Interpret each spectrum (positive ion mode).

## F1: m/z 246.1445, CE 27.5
86.0969 999 = C5H12N+ (C5H8N2O4 lost)
212.0914 949
141.1020 901 = C7H13N2O+ (C3H7NO3 lost)
166.0861 804 = C9H12NO2+ (CH8N2O2 lost)
87.0558 720 = C3H7N2O+ (C7H13NO3 lost)
110.0238 608 = C5H4NO2+ (C5H16N2O2 lost)
187.1075 565 = C8H15N2O3+ (C2H5NO lost)
69.0706 457 = C5H9+ (C5H11N3O4 lost)
113.1074 418 = C6H13N2+ (C4H7NO4 lost)
229.1178 359 = C10H17N2O4+ (NH3 lost)
What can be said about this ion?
C10H20N3O4+; most likely C10H19N3O4 as [M+H]+. No structure assigned. Estimated probability 1.00.
Candidates for C10H19N3O4 [M+H]+, with the chance of each: Asparaginyl-Isoleucine, CCC(C)C(NC(=O)C(N)CC(N)=O)C(=O)O, p=0.18 | Asn-Leu, CC(C)CC(NC(=O)C(N)CC(N)=O)C(=O)O, p=0.04 | not listed, p=0.78

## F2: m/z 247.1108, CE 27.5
144.0841 999 = C7H14NS+ (C3H5NO3 lost)
86.0970 459 = C5H12N+ (C5H7NO3S lost)
144.1015 445 = C7H14NO2+ (C3H5NOS lost)
247.1121 440 = precursor
230.0843 410 = C10H16NO3S+ (NH3 lost)
127.0576 316 = C7H11S+ (C3H8N2O3 lost)
58.9958 288 = C2H3S+ (C8H16N2O3 lost)
116.0166 260 = C4H6NOS+ (C6H13NO2 lost)
69.0706 243 = C5H9+ (C5H10N2O3S lost)
67.0550 239 = C5H7+ (C5H12N2O3S lost)
Identity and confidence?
C10H19N2O3S+; most likely C10H18N2O3S as [M+H]+. No structure assigned. Likely class: Carboxylic acids and derivatives. Estimated probability 0.96.
Candidates for C10H18N2O3S [M+H]+, with the chance of each: CC(C)CC1NC(C(=O)NCC(=O)O)CS1, p=0.41 | CCCCC1NC(C(=O)NCC(=O)O)CS1 (in silico), p=0.03 | not listed, p=0.56

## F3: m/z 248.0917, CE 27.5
147.0439 999 = C9H7O2+ (C4H7NO2 lost)
119.0493 266 = C8H7O+ (C5H7NO3 lost)
91.0547 100 = C7H7+ (C6H7NO4 lost)
Annotation?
Best ion formula, uncertain: C13H14NO4+. Estimated probability 0.74.

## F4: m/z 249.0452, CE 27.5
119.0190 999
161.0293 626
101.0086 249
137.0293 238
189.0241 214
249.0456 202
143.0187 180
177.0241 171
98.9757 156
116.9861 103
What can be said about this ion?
Unassigned.

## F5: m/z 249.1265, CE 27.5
72.0814 999 = C4H10N+ valine immonium
150.0582 149 = C5H12NO2S+ from *NC(CCSC)C(=O)O
55.0550 129 = C4H7+ (C6H14N2O3S lost)
104.0531 100 = C4H10NS+ (C6H11NO3 lost)
56.0503 78 = C3H6N+ (C7H15NO3S lost)
84.0813 43 = C5H10N+ (C5H11NO3S lost)
Annotation?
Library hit: CSCCC(NC(=O)C(N)C(C)C)C(=O)O; C10H20N2O3S; [M+H]+.

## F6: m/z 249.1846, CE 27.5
137.0596 999 = C8H9O2+ (C8H16 lost)
81.0704 561 = C6H9+ (C10H16O2 lost)
161.0960 216 = C11H13O+ (C5H12O lost)
231.1741 215 = C16H23O+ (H2O lost)
249.1843 203 = precursor
95.0860 198 = C7H11+ (C9H14O2 lost)
203.1792 197 = C15H23+ (CH2O2 lost)
67.0550 185 = C5H7+ (C11H18O2 lost)
111.0443 178 = C6H7O2+ (C10H18 lost)
147.1165 159 = C11H15+ (C5H10O2 lost)
What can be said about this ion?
Composition C16H25O2+; not identified further. Estimated probability 0.99.

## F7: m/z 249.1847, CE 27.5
93.0703 999 = C7H9+ (C9H16O2 lost)
79.0548 759 = C6H7+ (C10H18O2 lost)
249.1847 754 = precursor
107.0858 594 = C8H11+ (C8H14O2 lost)
121.1013 486 = C9H13+ (C7H12O2 lost)
81.0705 460 = C6H9+ (C10H16O2 lost)
105.0701 408 = C8H9+ (C8H16O2 lost)
135.1167 402 = C10H15+ (C6H10O2 lost)
91.0546 395 = C7H7+ (C9H18O2 lost)
67.0549 326 = C5H7+ (C11H18O2 lost)
What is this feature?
Composition C16H25O2+; not identified further. Estimated probability 1.00.

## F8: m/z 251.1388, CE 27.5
105.0701 999 = C8H9+ (C5H10N2O3 lost)
122.0965 334 = C8H12N+ (C5H7NO3 lost)
84.0449 292 = C4H6NO+ (C9H13NO2 lost)
98.9845 285
234.1123 242 = C13H16NO3+ (NH3 lost)
251.1392 74 = precursor
120.0809 54 = C8H10N+ (C5H9NO3 lost)
205.1337 52 = C12H17N2O+ (CH2O2 lost)
130.0499 40 = C5H8NO3+ (C8H11N lost)
Best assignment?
C13H19N2O3+; most likely C13H18N2O3 as [M+H]+. No structure assigned. Estimated probability 0.97.
Candidates for C13H18N2O3 [M+H]+, with the chance of each: 2-amino-5-oxo-5-(2-phenylethylamino)pentanoic acid, NC(CCC(=O)NCCc1ccccc1)C(=O)O (in silico), p=0.23 | not listed, p=0.77

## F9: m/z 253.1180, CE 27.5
120.0809 999 = C8H10N+ (C4H7NO4 lost)
166.0861 700 = C9H12NO2+ (C3H5NO2 lost)
60.0452 633 = C2H6NO+ (C10H11NO3 lost)
98.9845 254
207.1127 159 = C11H15N2O2+ (CH2O2 lost)
253.1181 99 = precursor
Which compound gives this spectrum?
[M+H]+ of C12H16N2O4: Ser-phe, NC(CO)C(=O)NC(Cc1ccccc1)C(=O)O, or an isomer much like it. Likely class: Carboxylic acids and derivatives. Estimated probability 0.93.
Candidates for C12H16N2O4 [M+H]+, with the chance of each: Ser-phe, NC(CO)C(=O)NC(Cc1ccccc1)C(=O)O, p=0.93 | not listed, p=0.07

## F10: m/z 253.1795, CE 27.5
95.0860 999 = C7H11+ (C8H14O3 lost)
81.0705 990 = C6H9+ (C9H16O3 lost)
98.9845 817
67.0550 659 = C5H7+ (C10H18O3 lost)
253.1797 653 = precursor
79.0548 352 = C6H7+ (C9H18O3 lost)
91.0547 321 = C7H7+ (C8H18O3 lost)
93.0703 284 = C7H9+ (C8H16O3 lost)
55.0550 275 = C4H7+ (C11H18O3 lost)
57.0343 254 = C3H5O+ (C12H20O2 lost)
What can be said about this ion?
Composition C15H25O3+; not identified further. Estimated probability 1.00.

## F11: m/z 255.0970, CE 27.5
123.0553 999 = C6H7N2O+ (C5H8O4 lost)
106.0290 62 = C6H4NO+ (C5H11NO4 lost)
Best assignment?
C11H15N2O5, seen as [M]+. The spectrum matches Nicotinamide riboside, NC(=O)c1ccc[n+](C2OC(CO)C(O)C2O)c1 (MSI level 2).

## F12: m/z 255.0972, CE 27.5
123.0553 999 = C6H7N2O+ (C5H8O4 lost)
110.0715 81
106.0290 60 = C6H4NO+ (C5H11NO4 lost)
57.0343 46 = C3H5O+ (C8H10N2O4 lost)
124.0393 41
Which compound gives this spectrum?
[M]+ of Nicotinamide riboside (C11H15N2O5); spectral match. NC(=O)c1ccc[n+](C2OC(CO)C(O)C2O)c1.

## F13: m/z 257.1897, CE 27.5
257.1898 999 = precursor
185.1324 900 = C14H17+ (C4H8O lost)
145.1011 606 = C11H13+ (C7H12O lost)
117.0701 417 = C9H9+ (C9H16O lost)
159.1168 383 = C12H15+ (C6H10O lost)
131.0855 354 = C10H11+ (C8H14O lost)
129.0699 347 = C10H9+ (C8H16O lost)
157.1010 275 = C12H13+ (C6H12O lost)
239.1792 265 = C18H23+ (H2O lost)
143.0855 239 = C11H11+ (C7H14O lost)
What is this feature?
Composition C18H25O+; not identified further. Estimated probability 1.00.

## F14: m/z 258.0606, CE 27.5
56.0503 999 = C3H6N+
212.0551 674 = C9H10NO5+ (CH2O2 lost)
102.0553 367 = C4H8NO2+ (C6H4O5 lost)
194.0446 242 = C9H8NO4+ (CH2O2 + H2O lost)
70.0658 211 = C4H8N+ (C6H4O7 lost)
100.0396 203 = C4H6NO2+ (C6H6O5 lost)
111.0078 198 = C5H3O3+ (C5H9NO4 lost)
83.0133 170 = C4H3O2+ (C6H9NO5 lost)
222.0395 159 = C10H8NO5+ (2 H2O lost)
84.0813 150
Annotation?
Composition C10H12NO7+; not identified further. Estimated probability 0.98.
Candidates for C10H11NO7 [M+H]+, with the chance of each: O=C(O)CC1(O)CC(=O)N(C2CCOC2=O)C1=O, p=0.07 | O=C1CC2(O)CC(=O)OC3(CCCN3O1)OC2=O, p=0.05 | not listed, p=0.88

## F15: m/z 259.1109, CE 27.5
113.0420 999 = C6H9S+ (C5H10N2O3 lost)
85.0111 911 = C4H5S+ (C7H14N2O3 lost)
156.0840 704 = C8H14NS+ (C3H5NO3 lost)
79.0548 515 = C6H7+ (C5H12N2O3S lost)
259.1109 489 = precursor
156.1017 404 = C8H14NO2+ (C3H5NOS lost)
130.0498 382 = C5H8NO3+ (C6H11NS lost)
98.0967 314 = C6H12N+ (C5H7NO3S lost)
81.0704 304 = C6H9+ (C5H10N2O3S lost)
86.0064 262 = C3H4NS+ (C8H15NO3 lost)
Which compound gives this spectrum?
C11H19N2O3S+; most likely C11H18N2O3S as [M+H]+. No structure assigned. Estimated probability 0.77.

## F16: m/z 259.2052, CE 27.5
259.2055 999 = precursor
175.1479 851 = C13H19+ (C5H8O lost)
119.0857 563 = C9H11+ (C9H16O lost)
145.1010 365 = C11H13+ (C7H14O lost)
69.0706 348 = C5H9+ (C13H18O lost)
133.1011 328 = C10H13+ (C8H14O lost)
159.1167 296 = C12H15+ (C6H12O lost)
161.1325 292 = C12H17+ (C6H10O lost)
201.1635 249 = C15H21+ (C3H6O lost)
123.1169 246 = C9H15+ (C9H12O lost)
Which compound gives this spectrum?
Composition C18H27O+; not identified further. Estimated probability 1.00.

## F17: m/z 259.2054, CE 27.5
259.2054 999 = precursor
105.0702 609 = C8H9+ (C10H18O lost)
119.0856 420 = C9H11+ (C9H16O lost)
91.0546 420 = C7H7+ (C11H20O lost)
133.1011 370 = C10H13+ (C8H14O lost)
147.1167 348 = C11H15+ (C7H12O lost)
81.0704 219 = C6H9+ (C12H18O lost)
67.0549 207 = C5H7+ (C13H20O lost)
161.1324 203 = C12H17+ (C6H10O lost)
93.0703 202 = C7H9+ (C11H18O lost)
What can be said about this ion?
Composition C18H27O+; not identified further. Estimated probability 1.00.

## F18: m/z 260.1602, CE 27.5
84.0813 999 = C5H10N+ (C6H12N2O4 lost)
86.0969 304 = C5H12N+ (C6H10N2O4 lost)
72.0814 241 = C4H10N+ (C7H12N2O4 lost)
129.1022 155 = C6H13N2O+ (C5H9NO3 lost)
143.1177 154 = C7H15N2O+ (C4H7NO3 lost)
147.1125 115 = C6H15N2O2+ (C5H7NO2 lost)
130.0499 86 = C5H8NO3+ (C6H14N2O lost)
84.0449 81 = C4H6NO+ (C7H16N2O3 lost)
147.0762 80
130.0862 73 = C6H12NO2+ (C5H10N2O2 lost)
What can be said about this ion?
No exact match. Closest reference: Lysylvaline, CC(C)C(NC(=O)C(N)CCCCN)C(=O)O ([M+H]+ 246.1812), shifted by +13.9793 (+O -H2). (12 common, 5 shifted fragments) That gives C11H21N3O4 ([M+H]+). Likely change: CH2 oxidized to a carbonyl. The scaffold is a hypothesis.

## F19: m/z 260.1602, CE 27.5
86.0969 999 = C5H12N+ (C6H10N2O4 lost)
84.0449 794 = C4H6NO+ (C7H16N2O3 lost)
242.1496 640 = C11H20N3O3+ (H2O lost)
83.0609 486 = C4H7N2+ (C7H15NO4 lost)
197.1281 334 = C10H17N2O2+ (CH5NO2 lost)
243.1335 322 = C11H19N2O4+ (NH3 lost)
132.1019 272 = C6H14NO2+ (C5H8N2O2 lost)
157.1334 179 = C8H17N2O+ (C3H5NO3 lost)
84.0813 85 = C5H10N+ (C6H12N2O4 lost)
56.0502 73 = C3H6N+
Which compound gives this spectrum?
C11H22N3O4+; most likely C11H21N3O4 as [M+H]+. No structure assigned. Estimated probability 0.97.
Candidates for C11H21N3O4 [M+H]+, with the chance of each: Gln-Ile, CCC(C)C(NC(=O)C(N)CCC(N)=O)C(=O)O, p=0.10 | Gln-Leu, CC(C)CC(NC(=O)C(N)CCC(N)=O)C(=O)O, p=0.06 | not listed, p=0.84

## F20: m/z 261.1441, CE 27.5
86.0969 999 = C5H12N+ (C6H9NO5 lost)
84.0449 936 = C4H6NO+ (C7H15NO4 lost)
197.1281 628 = C10H17N2O2+ (CH2O2 + H2O lost)
132.1018 480 = C6H14NO2+ (C5H7NO3 lost)
243.1332 455
102.0552 146 = C4H8NO2+ (C7H13NO3 lost)
129.0657 79 = C5H9N2O2+ (C6H12O3 lost)
225.1228 74 = C11H17N2O3+ (2 H2O lost)
56.0502 67 = C3H6N+
84.0812 65 = C5H10N+ (C6H11NO5 lost)
Annotation?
C11H21N2O5+; most likely C11H20N2O5 as [M+H]+. No structure assigned. Estimated probability 0.99.
Candidates for C11H20N2O5 [M+H]+, with the chance of each: glutamylisoleucine, CCC(C)C(NC(=O)C(N)CCC(=O)O)C(=O)O, p=0.43 | Glu-Leu, CC(C)CC(NC(=O)C(N)CCC(=O)O)C(=O)O, p=0.03 | gamma-Glu-Ile, CCC(C)C(NC(=O)CCC(N)C(=O)O)C(=O)O, p=0.03 | not listed, p=0.51

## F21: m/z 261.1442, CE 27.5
86.0969 999 = C5H12N+ (C6H9NO5 lost)
201.1231 475 = C9H17N2O3+ (C2H4O2 lost)
146.1174 426 = C7H16NO2+ (C4H5NO3 lost)
88.0398 281 = C3H6NO2+ (C8H15NO3 lost)
141.1020 173 = C7H13N2O+ (C4H8O4 lost)
166.0861 131 = C9H12NO2+ (C2H9NO3 lost)
226.1071 117 = C11H16NO4+ (H2O + NH3 lost)
69.0706 101 = C5H9+ (C6H12N2O5 lost)
113.1075 89 = C6H13N2+ (C5H8O5 lost)
110.0238 75 = C5H4NO2+ (C6H17NO3 lost)
Annotation?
Level 3: related to the [M+H]+ ion of aspartylleucine, CC(C)CC(NC(=O)C(N)CC(=O)O)C(=O)O, with +CH2 (+14.0157 Da). 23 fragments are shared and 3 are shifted. So [M+H]+ of C11H20N2O5. Probably one more CH2 (methylated form or homolog); the site is not known. The scaffold is a hypothesis.

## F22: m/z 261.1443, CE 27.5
84.0450 999 = C4H6NO+ (C7H15NO4 lost)
86.0970 970 = C5H12N+ (C6H9NO5 lost)
197.1284 563 = C10H17N2O2+ (CH2O2 + H2O lost)
132.1019 488 = C6H14NO2+ (C5H7NO3 lost)
243.1339 418 = C11H19N2O4+ (H2O lost)
102.0553 144 = C4H8NO2+ (C7H13NO3 lost)
56.0504 80 = C3H6N+
72.0815 60 = C4H10N+ (C7H11NO5 lost)
225.1232 48 = C11H17N2O3+ (2 H2O lost)
84.0811 45 = C5H10N+ (C6H11NO5 lost)
Which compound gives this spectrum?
C11H21N2O5+; most likely C11H20N2O5 as [M+H]+. No structure assigned. Likely class: Carboxylic acids and derivatives. Estimated probability 0.98.
Candidates for C11H20N2O5 [M+H]+, with the chance of each: glutamylisoleucine, CCC(C)C(NC(=O)C(N)CCC(=O)O)C(=O)O, p=0.43 | Glu-Leu, CC(C)CC(NC(=O)C(N)CCC(=O)O)C(=O)O, p=0.03 | gamma-Glu-Ile, CCC(C)C(NC(=O)CCC(N)C(=O)O)C(=O)O, p=0.03 | not listed, p=0.51

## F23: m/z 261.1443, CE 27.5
86.0969 999 = C5H12N+ (C6H9NO5 lost)
84.0813 196 = C5H10N+ (C6H11NO5 lost)
148.0602 190 = C5H10NO4+ (C6H11NO lost)
84.0449 151 = C4H6NO+ (C7H15NO4 lost)
72.0814 105 = C4H10N+ (C7H11NO5 lost)
261.1441 71 = precursor
129.1023 55 = C6H13N2O+ (C5H8O4 lost)
85.0845 54
130.0499 54 = C5H8NO3+ (C6H13NO2 lost)
70.0658 53 = C4H8N+ (C7H13NO5 lost)
What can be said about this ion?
Tentative: Leu-Glu (C11H20N2O5, [M+H]+), CC(C)CC(N)C(=O)NC(CCC(=O)O)C(=O)O, or a close isomer.

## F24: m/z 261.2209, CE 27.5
261.2209 999 = precursor
93.0703 860 = C7H9+ (C11H20O lost)
79.0548 642 = C6H7+ (C12H22O lost)
81.0704 566 = C6H9+ (C12H20O lost)
107.0857 527 = C8H11+ (C10H18O lost)
121.1012 504 = C9H13+ (C9H16O lost)
67.0549 467 = C5H7+ (C13H22O lost)
95.0859 405 = C7H11+ (C11H18O lost)
135.1167 374 = C10H15+ (C8H14O lost)
243.2104 339 = C18H27+ (H2O lost)
What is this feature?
Composition C18H29O+; not identified further. Estimated probability 1.00.

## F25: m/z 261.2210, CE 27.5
261.2211 999 = precursor
93.0703 768 = C7H9+ (C11H20O lost)
79.0548 558 = C6H7+ (C12H22O lost)
81.0705 480 = C6H9+ (C12H20O lost)
107.0858 465 = C8H11+ (C10H18O lost)
67.0550 420 = C5H7+ (C13H22O lost)
121.1013 409 = C9H13+ (C9H16O lost)
95.0859 369 = C7H11+ (C11H18O lost)
135.1168 344 = C10H15+ (C8H14O lost)
243.2106 310 = C18H27+ (H2O lost)
What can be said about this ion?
Composition C18H29O+; not identified further. Estimated probability 1.00.

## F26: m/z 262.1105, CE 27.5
116.0166 999 = C4H6NOS+ (C7H14O3 lost)
162.0218 720 = C5H8NO3S+ (C6H12O lost)
55.0550 582 = C4H7+
58.9958 408 = C2H3S+
144.0112 398 = C5H6NO2S+ (C6H14O2 lost)
83.0861 353 = C6H11+ (C5H9NO4S lost)
86.9904 318 = C3H3OS+ (C8H17NO3 lost)
84.0813 111 = C5H10N+ (C6H10O4S lost)
120.0808 103 = C8H10N+ (C3H10O4S lost)
88.0220 95 = C3H6NS+ (C8H14O4 lost)
What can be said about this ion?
Composition C11H20NO4S+; not identified further. Estimated probability 0.96.

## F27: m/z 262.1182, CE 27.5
144.0806 999 = C10H10N+ (C3H6N2O3 lost)
159.0915 921 = C10H11N2+ tryptophan immonium
245.0918 868 = C13H13N2O3+ (NH3 lost)
132.0807 631 = C9H10N+ from *Cc1c[nH]c2ccccc12
170.0599 409 = C11H8NO+ (C2H8N2O2 lost)
86.0969 293
130.0651 284 = C9H8N+ indolylmethyl (quinolinium)
203.0816 156 = C11H11N2O2+ (C2H5NO lost)
120.0809 146
142.0650 117 = C10H8N+ (C3H8N2O3 lost)
Identity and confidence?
C13H15N3O3, seen as [M+H]+. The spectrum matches Trp-gly, NC(Cc1c[nH]c2ccccc12)C(=O)NCC(=O)O (MSI level 2).

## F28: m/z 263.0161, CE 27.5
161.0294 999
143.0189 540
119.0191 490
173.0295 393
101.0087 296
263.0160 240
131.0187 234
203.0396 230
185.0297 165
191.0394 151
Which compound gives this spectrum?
Unassigned.

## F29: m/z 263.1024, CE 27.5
157.0759 999 = C10H9N2+ (C3H6O4 lost)
120.0809 991 = C8H10N+ (C5H5NO4 lost)
116.0708 757 = C5H10NO2+ (C8H5NO2 lost)
130.0651 624 = C9H8N+ (C4H7NO4 lost)
203.0814 566 = C11H11N2O2+ (C2H4O2 lost)
175.0865 469 = C10H11N2O+ (C3H4O3 lost)
70.0658 457 = C4H8N+ (C9H7NO4 lost)
158.0600 451 = C10H8NO+ (C3H7NO3 lost)
159.0917 198 = C10H11N2+ (C3H4O4 lost)
132.0443 195 = C8H6NO+ (C5H9NO3 lost)
Best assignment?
Composition C13H15N2O4+; not identified further. Estimated probability 0.92.
Candidates for C13H14N2O4 [M+H]+, with the chance of each: CC(=O)N1C(C(=O)O)CC2(O)c3ccccc3NC12, p=0.16 | not listed, p=0.84

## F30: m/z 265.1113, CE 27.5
122.0714 999 = C6H8N3+ (C6H9NOS lost)
144.0477 267 = C6H10NOS+ (C6H7N3 lost)
81.0453 144 = C4H5N2+ (C8H12N2OS lost)
84.0814 46 = C5H10N+ (C7H7N3OS lost)
Which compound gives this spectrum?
Composition C12H17N4OS+; not identified further. Likely class: Diazines. Estimated probability 1.00.

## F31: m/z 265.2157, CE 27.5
81.0705 999 = C6H9+ (C11H20O2 lost)
67.0550 929 = C5H7+ (C12H22O2 lost)
95.0860 806 = C7H11+ (C10H18O2 lost)
109.1014 504 = C8H13+ (C9H16O2 lost)
265.2160 470 = precursor
123.1170 297 = C9H15+ (C8H14O2 lost)
79.0548 194 = C6H7+ (C11H22O2 lost)
93.0704 142 = C7H9+ (C10H20O2 lost)
55.0550 133 = C4H7+
107.0857 131 = C8H11+ (C9H18O2 lost)
Which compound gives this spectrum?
Composition C17H29O2+; not identified further. Estimated probability 1.00.

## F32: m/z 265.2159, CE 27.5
81.0705 999 = C6H9+ (C11H20O2 lost)
67.0550 898 = C5H7+ (C12H22O2 lost)
95.0859 698 = C7H11+ (C10H18O2 lost)
109.1015 373 = C8H13+ (C9H16O2 lost)
69.0706 326 = C5H9+ (C12H20O2 lost)
55.0550 289 = C4H7+
93.0703 256 = C7H9+ (C10H20O2 lost)
83.0861 242 = C6H11+ (C11H18O2 lost)
265.2162 237 = precursor
123.1165 211 = C9H15+ (C8H14O2 lost)
Annotation?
Composition C17H29O2+; not identified further. Likely class: Fatty Acyls. Estimated probability 1.00.

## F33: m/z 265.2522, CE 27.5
69.0706 999 = C5H9+ (C13H24O lost)
265.2524 950 = precursor
81.0704 822 = C6H9+ (C12H24O lost)
95.0859 818 = C7H11+ (C11H22O lost)
55.0550 768 = C4H7+
67.0549 754 = C5H7+ (C13H26O lost)
83.0861 737 = C6H11+ (C12H22O lost)
121.1012 615 = C9H13+ (C9H20O lost)
135.1167 515 = C10H15+ (C8H18O lost)
93.0703 487 = C7H9+ (C11H24O lost)
What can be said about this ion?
C18H33O+; most likely C18H34O2 as [M+H-H2O]+. No structure assigned. Estimated probability 0.93.

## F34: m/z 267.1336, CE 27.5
74.0607 999 = C3H8NO+ (C10H11NO3 lost)
120.0809 584 = C8H10N+ phenylalanine immonium
166.0862 357 = C9H12NO2+ from *NC(Cc1ccccc1)C(=O)O
56.0503 189 = C3H6N+
267.1340 82 = precursor
84.0449 66 = C4H6NO+ (C9H13NO3 lost)
221.1286 61 = C12H17N2O2+ (CH2O2 lost)
121.0649 51
136.0616 50
Annotation?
[M+H]+, C13H18N2O4, CC(O)C(N)C(=O)NC(Cc1ccccc1)C(=O)O, H-Thr-Phe-OH [level 2] A positional isomer or stereoisomer could give the same spectrum.

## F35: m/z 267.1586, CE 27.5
267.1587 999 = precursor
81.0704 907 = C6H9+ (C9H14O4 lost)
147.1167 530 = C11H15+ (C4H8O4 lost)
105.0702 378 = C8H9+ (C7H14O4 lost)
67.0549 314 = C5H7+
91.0547 288 = C7H7+ (C8H16O4 lost)
95.0859 282 = C7H11+ (C8H12O4 lost)
123.1169 246 = C9H15+ (C6H8O4 lost)
119.0855 240 = C9H11+ (C6H12O4 lost)
79.0547 233 = C6H7+ (C9H16O4 lost)
Annotation?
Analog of Jasmonic acid (CCC=CCC1C(=O)CCC1CC(=O)O); mass difference +56.0262, +C3H4O. 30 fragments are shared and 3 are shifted. That gives C15H22O4 ([M+H]+). The link is tentative.

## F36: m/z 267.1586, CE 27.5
267.1584 999 = precursor
81.0704 982 = C6H9+ (C9H14O4 lost)
147.1166 571 = C11H15+ (C4H8O4 lost)
67.0549 458 = C5H7+
105.0701 381 = C8H9+ (C7H14O4 lost)
95.0858 313 = C7H11+ (C8H12O4 lost)
91.0546 304 = C7H7+ (C8H16O4 lost)
165.1273 265 = C11H17O+ (C4H6O3 lost)
79.0548 255 = C6H7+ (C9H16O4 lost)
119.0857 253 = C9H11+ (C6H12O4 lost)
Which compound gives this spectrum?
Composition C15H23O4+; not identified further. Estimated probability 1.00.

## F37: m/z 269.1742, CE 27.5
81.0704 999 = C6H9+ (C9H16O4 lost)
67.0549 814 = C5H7+
93.0703 655 = C7H9+ (C8H16O4 lost)
269.1741 542 = precursor
79.0548 436 = C6H7+ (C9H18O4 lost)
149.1322 376 = C11H17+ (C4H8O4 lost)
95.0859 361 = C7H11+ (C8H14O4 lost)
107.0858 319 = C8H11+ (C7H14O4 lost)
91.0546 309 = C7H7+ (C8H18O4 lost)
69.0706 299 = C5H9+
Identity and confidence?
Composition C15H25O4+; not identified further. Estimated probability 1.00.

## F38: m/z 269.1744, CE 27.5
81.0704 999 = C6H9+ (C9H16O4 lost)
67.0549 806 = C5H7+
93.0703 692 = C7H9+ (C8H16O4 lost)
149.1323 464 = C11H17+ (C4H8O4 lost)
79.0548 457 = C6H7+ (C9H18O4 lost)
107.0857 371 = C8H11+ (C7H14O4 lost)
269.1741 362 = precursor
57.0342 353 = C3H5O+
69.0706 325 = C5H9+
95.0859 283 = C7H11+ (C8H14O4 lost)
What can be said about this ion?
Composition C15H25O4+; not identified further. Estimated probability 1.00.

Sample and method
Source given for the study: Polygonatum cyrtonema
Instrument: Q Exactive
Study: Reference metabolome of Polygonatum cyrtonema, several tissues, redundant spectra removed
